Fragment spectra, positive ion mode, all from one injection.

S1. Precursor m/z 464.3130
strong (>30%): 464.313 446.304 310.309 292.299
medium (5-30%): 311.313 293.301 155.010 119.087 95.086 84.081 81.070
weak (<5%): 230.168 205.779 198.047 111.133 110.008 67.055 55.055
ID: Level 3: related to LPE O-16:1, with +C2H2 (+26.0157 Da). Formula C23H46NO6P, [M+H]+. Reads as C2H2 more (two carbons and a double bond). The formula is firmer than the structure. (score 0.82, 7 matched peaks). tR 6.5 min.
Peaks: m/z 81.070 C6H9+; m/z 84.081 C5H10N+; m/z 95.086 C7H11+; m/z 155.010 C3H8O5P+; m/z 292.299 C20H38N+; m/z 310.309 C20H40NO+; m/z 446.304 C23H45NO5P+; m/z 464.313 C23H47NO6P+ precursor

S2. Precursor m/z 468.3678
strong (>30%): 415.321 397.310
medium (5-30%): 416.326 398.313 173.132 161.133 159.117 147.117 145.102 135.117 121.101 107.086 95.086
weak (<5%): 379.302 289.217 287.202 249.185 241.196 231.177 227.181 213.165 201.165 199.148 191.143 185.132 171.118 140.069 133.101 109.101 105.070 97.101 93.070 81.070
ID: Level 2: trihydroxycholestanoic acid | C27H46O5 | [M+NH4]+ | OC1CCC2(C)C(C1)CC(O)C1C2CC(O)C2(C)C(C(C)CCCC(C)C(=O)O)CCC12. (Lipids and lipid-like molecules > Steroids and steroid derivatives). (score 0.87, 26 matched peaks). tR 5.8 min.
Peaks: m/z 81.070 C6H9+; m/z 93.070 C7H9+; m/z 95.086 C7H11+; m/z 97.101 C7H13+; m/z 105.070 C8H9+; m/z 107.086 C8H11+; m/z 109.101 C8H13+; m/z 121.101 C9H13+; m/z 133.101 C10H13+; m/z 135.117 C10H15+; m/z 145.102 C11H13+; m/z 147.117 C11H15+; m/z 159.117 C12H15+; m/z 161.133 C12H17+; m/z 171.118 C13H15+; m/z 173.132 C13H17+; m/z 185.132 C14H17+; m/z 199.148 C15H19+; m/z 213.165 C16H21+; m/z 241.196 C18H25+; m/z 397.310 C27H41O2+; m/z 415.321 C27H43O3+

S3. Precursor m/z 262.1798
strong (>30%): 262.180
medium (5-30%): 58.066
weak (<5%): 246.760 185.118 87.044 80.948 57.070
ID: Ion formula C16H24NO2+; adduct and structure open. (p = 0.96). tR 9.4 min.
Possible structures for C16H25NO3 [M+H-H2O]+ (probability): 0.23 Axomadol, COc1cccc(C2(O)CC(O)CCC2CN(C)C)c1; 0.77 other
Peaks: m/z 57.070 C4H9+; m/z 58.066 C3H8N+; m/z 87.044 C4H7O2+; m/z 262.180 C16H24NO2+ precursor

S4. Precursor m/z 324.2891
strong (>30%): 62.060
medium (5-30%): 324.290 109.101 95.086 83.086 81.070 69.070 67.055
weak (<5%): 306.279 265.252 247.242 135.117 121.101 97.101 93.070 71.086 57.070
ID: Lipid NAE 18:2 (C20H37NO2, [M+H]+); chains and positions are not fixed. (p = 0.97). tR 6.9 min.
Peaks: m/z 57.070 C4H9+; m/z 62.060 C2H8NO+; m/z 67.055 C5H7+; m/z 69.070 C5H9+; m/z 71.086 C5H11+; m/z 81.070 C6H9+; m/z 83.086 C6H11+; m/z 95.086 C7H11+; m/z 109.101 C8H13+; m/z 324.290 C20H38NO2+ precursor

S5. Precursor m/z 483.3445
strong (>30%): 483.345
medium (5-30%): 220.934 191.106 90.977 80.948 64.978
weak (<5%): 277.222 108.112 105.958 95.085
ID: Unknown. tR 6.8 min.

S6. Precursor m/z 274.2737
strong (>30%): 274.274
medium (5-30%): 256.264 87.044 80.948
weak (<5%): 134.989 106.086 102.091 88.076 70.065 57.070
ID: Ion formula C16H36NO2+; adduct and structure open. (p = 0.91). tR 8.7 min.
Possible structures (probability): 0.30 Lauryldiethanolamine, CCCCCCCCCCCCN(CCO)CCO as [M+H]+; 0.06 Palmitic acid, CCCCCCCCCCCCCCCC(=O)O as [M+NH4]+; 0.64 other
Peaks: m/z 57.070 C4H9+; m/z 70.065 C4H8N+; m/z 87.044 C4H7O2+; m/z 88.076 C4H10NO+; m/z 102.091 C5H12NO+; m/z 106.086 C4H12NO2+; m/z 256.264 C16H34NO+; m/z 274.274 C16H36NO2+ precursor

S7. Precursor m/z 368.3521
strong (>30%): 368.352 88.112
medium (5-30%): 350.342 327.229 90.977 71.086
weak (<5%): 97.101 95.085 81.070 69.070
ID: Ion C23H46NO2+, likely [M+H]+ of C23H45NO2; structure open. (p = 0.93). tR 7.2 min.
Peaks: m/z 69.070 C5H9+; m/z 71.086 C5H11+; m/z 88.112 C5H14N+; m/z 350.342 C23H44NO+; m/z 368.352 C23H46NO2+ precursor

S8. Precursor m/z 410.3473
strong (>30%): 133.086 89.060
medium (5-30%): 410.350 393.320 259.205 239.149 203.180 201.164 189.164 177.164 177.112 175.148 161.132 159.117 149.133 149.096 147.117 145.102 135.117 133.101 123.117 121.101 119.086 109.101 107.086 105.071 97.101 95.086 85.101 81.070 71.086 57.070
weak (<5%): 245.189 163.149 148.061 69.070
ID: Ion C21H48NO6+, likely [M+NH4]+ of C21H44O6; structure open. Class: Organooxygen compounds. (p = 0.95). tR 6.6 min.
Possible structures for C21H44O6 [M+NH4]+ (probability): 0.48 2-[2-[2-[2-(2-undecoxyethoxy)ethoxy]ethoxy]ethoxy]ethanol, CCCCCCCCCCCOCCOCCOCCOCCOCCO; 0.03 CCCCCCC(C)CCCOCCOCCOCCOCCOCCO; 0.49 other
Peaks: m/z 57.070 C4H9+; m/z 69.070 C5H9+; m/z 71.086 C5H11+; m/z 81.070 C6H9+; m/z 85.101 C6H13+; m/z 95.086 C7H11+; m/z 97.101 C7H13+; m/z 105.071 C8H9+; m/z 107.086 C8H11+; m/z 109.101 C8H13+; m/z 119.086 C9H11+; m/z 121.101 C9H13+; m/z 123.117 C9H15+; m/z 133.101 C10H13+; m/z 135.117 C10H15+; m/z 145.102 C11H13+; m/z 147.117 C11H15+; m/z 149.096 C10H13O+; m/z 149.133 C11H17+; m/z 159.117 C12H15+; m/z 161.132 C12H17+; m/z 163.149 C12H19+; m/z 175.148 C13H19+; m/z 177.164 C13H21+; m/z 189.164 C14H21+; m/z 201.164 C15H21+; m/z 203.180 C15H23+; m/z 239.149 C10H23O6+; m/z 393.320 C21H45O6+; m/z 410.350 C21H48NO6+ precursor

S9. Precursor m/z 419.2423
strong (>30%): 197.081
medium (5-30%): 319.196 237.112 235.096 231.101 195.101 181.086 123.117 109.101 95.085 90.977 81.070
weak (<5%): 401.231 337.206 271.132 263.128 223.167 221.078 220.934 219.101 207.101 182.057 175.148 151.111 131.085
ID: Ion formula C24H35O6+; adduct and structure open. Class: Prenol lipids. (p = 0.99). tR 6.6 min.
Peaks: m/z 81.070 C6H9+; m/z 95.085 C7H11+; m/z 109.101 C8H13+; m/z 123.117 C9H15+; m/z 151.111 C10H15O+; m/z 181.086 C10H13O3+; m/z 195.101 C11H15O3+; m/z 197.081 C10H13O4+; m/z 231.101 C14H15O3+; m/z 235.096 C13H15O4+; m/z 237.112 C13H17O4+; m/z 401.231 C24H33O5+

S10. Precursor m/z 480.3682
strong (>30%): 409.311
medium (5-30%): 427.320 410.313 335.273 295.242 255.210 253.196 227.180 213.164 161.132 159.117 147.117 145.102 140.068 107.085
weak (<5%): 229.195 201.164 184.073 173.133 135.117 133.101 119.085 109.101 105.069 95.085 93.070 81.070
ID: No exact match. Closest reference: trihydroxycholestanoic acid, CC(CCCC(C)C1CCC2C3C(O)CC4CC(O)CCC4(C)C3CC(O)C12C)C(=O)O ([M+NH4]+ 468.3684), shifted by +12.0000 (+C). Likely C28H46O5, observed as [M+NH4]+. The formula is firmer than the structure. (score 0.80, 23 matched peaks). tR 5.9 min.
Peaks: m/z 81.070 C6H9+; m/z 93.070 C7H9+; m/z 95.085 C7H11+; m/z 105.069 C8H9+; m/z 107.085 C8H11+; m/z 109.101 C8H13+; m/z 119.085 C9H11+; m/z 133.101 C10H13+; m/z 135.117 C10H15+; m/z 145.102 C11H13+; m/z 147.117 C11H15+; m/z 159.117 C12H15+; m/z 161.132 C12H17+; m/z 173.133 C13H17+; m/z 201.164 C15H21+; m/z 213.164 C16H21+; m/z 227.180 C17H23+; m/z 253.196 C19H25+; m/z 255.210 C19H27+; m/z 409.311 C28H41O2+; m/z 427.320 C28H43O3+

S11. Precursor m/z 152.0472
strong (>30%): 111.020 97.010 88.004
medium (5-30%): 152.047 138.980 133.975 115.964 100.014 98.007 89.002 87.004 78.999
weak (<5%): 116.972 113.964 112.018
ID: Unassigned. tR 8.5 min.

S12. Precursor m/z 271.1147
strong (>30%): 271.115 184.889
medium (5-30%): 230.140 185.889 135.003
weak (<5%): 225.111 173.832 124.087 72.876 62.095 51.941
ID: Unknown. tR 9.0 min.

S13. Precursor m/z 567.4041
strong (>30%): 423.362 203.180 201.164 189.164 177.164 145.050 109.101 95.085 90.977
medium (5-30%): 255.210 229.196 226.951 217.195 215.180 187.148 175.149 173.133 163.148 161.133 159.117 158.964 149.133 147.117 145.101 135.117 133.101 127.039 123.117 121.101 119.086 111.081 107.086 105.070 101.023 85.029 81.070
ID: Ion formula C36H55O5+; adduct and structure open. Class: Prenol lipids. (p = 0.97). tR 7.6 min.
Peaks: m/z 81.070 C6H9+; m/z 85.029 C4H5O2+; m/z 95.085 C7H11+; m/z 101.023 C4H5O3+; m/z 105.070 C8H9+; m/z 107.086 C8H11+; m/z 109.101 C8H13+; m/z 111.081 C7H11O+; m/z 119.086 C9H11+; m/z 121.101 C9H13+; m/z 123.117 C9H15+; m/z 127.039 C6H7O3+; m/z 133.101 C10H13+; m/z 135.117 C10H15+; m/z 145.050 C6H9O4+; m/z 145.101 C11H13+; m/z 147.117 C11H15+; m/z 149.133 C11H17+; m/z 159.117 C12H15+; m/z 161.133 C12H17+; m/z 163.148 C12H19+; m/z 173.133 C13H17+; m/z 175.149 C13H19+; m/z 177.164 C13H21+; m/z 187.148 C14H19+; m/z 189.164 C14H21+; m/z 201.164 C15H21+; m/z 203.180 C15H23+; m/z 215.180 C16H23+; m/z 217.195 C16H25+; m/z 229.196 C17H25+; m/z 255.210 C19H27+; m/z 423.362 C30H47O+

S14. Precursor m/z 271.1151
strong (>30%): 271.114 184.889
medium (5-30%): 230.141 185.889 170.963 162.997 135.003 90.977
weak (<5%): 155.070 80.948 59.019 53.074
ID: Unassigned. tR 8.6 min.

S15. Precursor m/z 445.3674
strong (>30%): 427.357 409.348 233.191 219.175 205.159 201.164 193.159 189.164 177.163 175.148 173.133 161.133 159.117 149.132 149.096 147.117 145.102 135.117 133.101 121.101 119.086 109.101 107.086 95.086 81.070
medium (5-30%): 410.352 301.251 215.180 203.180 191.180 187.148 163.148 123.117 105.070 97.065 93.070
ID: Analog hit: Allobetulin | CC1(C)CCC23CCC4(C)C(CCC5C6(C)CCC(O)C(C)(C)C6CCC54C)C2C1OC3 | [M+H]+ | delta +1.9793 | +O -CH2. Formula C29H48O3, [M+H]+. The formula is firmer than the structure. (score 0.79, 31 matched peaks). tR 6.0 min.
Peaks: m/z 81.070 C6H9+; m/z 93.070 C7H9+; m/z 95.086 C7H11+; m/z 97.065 C6H9O+; m/z 105.070 C8H9+; m/z 107.086 C8H11+; m/z 109.101 C8H13+; m/z 119.086 C9H11+; m/z 121.101 C9H13+; m/z 123.117 C9H15+; m/z 133.101 C10H13+; m/z 135.117 C10H15+; m/z 145.102 C11H13+; m/z 147.117 C11H15+; m/z 149.096 C10H13O+; m/z 149.132 C11H17+; m/z 159.117 C12H15+; m/z 161.133 C12H17+; m/z 163.148 C12H19+; m/z 173.133 C13H17+; m/z 175.148 C13H19+; m/z 177.163 C13H21+; m/z 187.148 C14H19+; m/z 189.164 C14H21+; m/z 191.180 C14H23+; m/z 193.159 C13H21O+; m/z 201.164 C15H21+; m/z 203.180 C15H23+; m/z 205.159 C14H21O+; m/z 215.180 C16H23+; m/z 219.175 C15H23O+; m/z 233.191 C16H25O+; m/z 409.348 C29H45O+; m/z 427.357 C29H47O2+

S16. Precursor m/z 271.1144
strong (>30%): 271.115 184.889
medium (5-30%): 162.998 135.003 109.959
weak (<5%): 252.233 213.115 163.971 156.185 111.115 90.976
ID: No confident match or formula. tR 9.3 min.

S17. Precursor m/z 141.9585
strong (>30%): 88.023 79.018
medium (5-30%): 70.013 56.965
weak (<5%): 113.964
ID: No confident match or formula. tR 6.8 min.

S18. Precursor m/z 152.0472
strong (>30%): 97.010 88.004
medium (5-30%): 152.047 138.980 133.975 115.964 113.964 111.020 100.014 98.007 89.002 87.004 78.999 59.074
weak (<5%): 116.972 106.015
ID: Unknown. tR 7.7 min.

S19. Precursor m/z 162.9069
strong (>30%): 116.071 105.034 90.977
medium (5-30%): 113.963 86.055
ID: Unassigned. tR 8.6 min.

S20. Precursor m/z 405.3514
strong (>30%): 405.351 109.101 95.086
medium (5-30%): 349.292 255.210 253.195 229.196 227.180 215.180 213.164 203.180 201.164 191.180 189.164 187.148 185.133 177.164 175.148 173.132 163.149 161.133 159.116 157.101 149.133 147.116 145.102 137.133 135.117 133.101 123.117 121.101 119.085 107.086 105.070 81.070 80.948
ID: Ion formula C30H45+; adduct and structure open. (p = 0.98). tR 7.1 min.
Possible structures for C30H48O2 [M+H-2H2O]+ (probability): 0.11 Ganodermadiol, CC(=CCCC(C)C1CCC2(C)C3=CCC4C(C)(CCC(O)C4(C)C)C3=CCC12C)CO; 0.89 other
Peaks: m/z 81.070 C6H9+; m/z 95.086 C7H11+; m/z 105.070 C8H9+; m/z 107.086 C8H11+; m/z 109.101 C8H13+; m/z 119.085 C9H11+; m/z 121.101 C9H13+; m/z 123.117 C9H15+; m/z 133.101 C10H13+; m/z 135.117 C10H15+; m/z 137.133 C10H17+; m/z 145.102 C11H13+; m/z 147.116 C11H15+; m/z 149.133 C11H17+; m/z 157.101 C12H13+; m/z 159.116 C12H15+; m/z 161.133 C12H17+; m/z 173.132 C13H17+; m/z 175.148 C13H19+; m/z 177.164 C13H21+; m/z 185.133 C14H17+; m/z 187.148 C14H19+; m/z 189.164 C14H21+; m/z 191.180 C14H23+; m/z 201.164 C15H21+; m/z 203.180 C15H23+; m/z 213.164 C16H21+; m/z 215.180 C16H23+; m/z 227.180 C17H23+; m/z 229.196 C17H25+; m/z 253.195 C19H25+; m/z 255.210 C19H27+; m/z 405.351 C30H45+ precursor

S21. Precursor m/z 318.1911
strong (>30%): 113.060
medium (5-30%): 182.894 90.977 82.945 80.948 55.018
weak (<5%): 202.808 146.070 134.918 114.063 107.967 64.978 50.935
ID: Ion C15H28NO6+, likely [M+NH4]+ of C15H24O6; structure open. (p = 0.95). tR 8.7 min.
Possible structures for C15H24O6 [M+NH4]+ (probability): 0.37 2-[2-(2-prop-2-enoyloxypropoxy)propoxy]propyl prop-2-enoate, C=CC(=O)OCC(C)OCC(C)OCC(C)OC(=O)C=C; 0.13 C=CC(=O)OCC(C)OCC(C)OC(C)COC(=O)C=C; 0.08 C=CC(=O)OC(C)COCC(C)OCC(C)OC(=O)C=C; 0.03 C=CC(=O)OCC(C)OC(C)COCC(C)OC(=O)C=C; 0.03 3-[3-(3-prop-2-enoyloxypropoxy)propoxy]propyl prop-2-enoate, C=CC(=O)OCCCOCCCOCCCOC(=O)C=C; 0.36 other
Peaks: m/z 55.018 C3H3O+; m/z 113.060 C6H9O2+

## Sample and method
Organism: Mus musculus
MS platform: Q Exactive
Preparation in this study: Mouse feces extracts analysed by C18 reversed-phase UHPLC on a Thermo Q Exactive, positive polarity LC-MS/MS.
Material: feces
Genotype: Fpr1 knockout
Medium: normal chow diet
Data set: SEED - Fpr1
Repository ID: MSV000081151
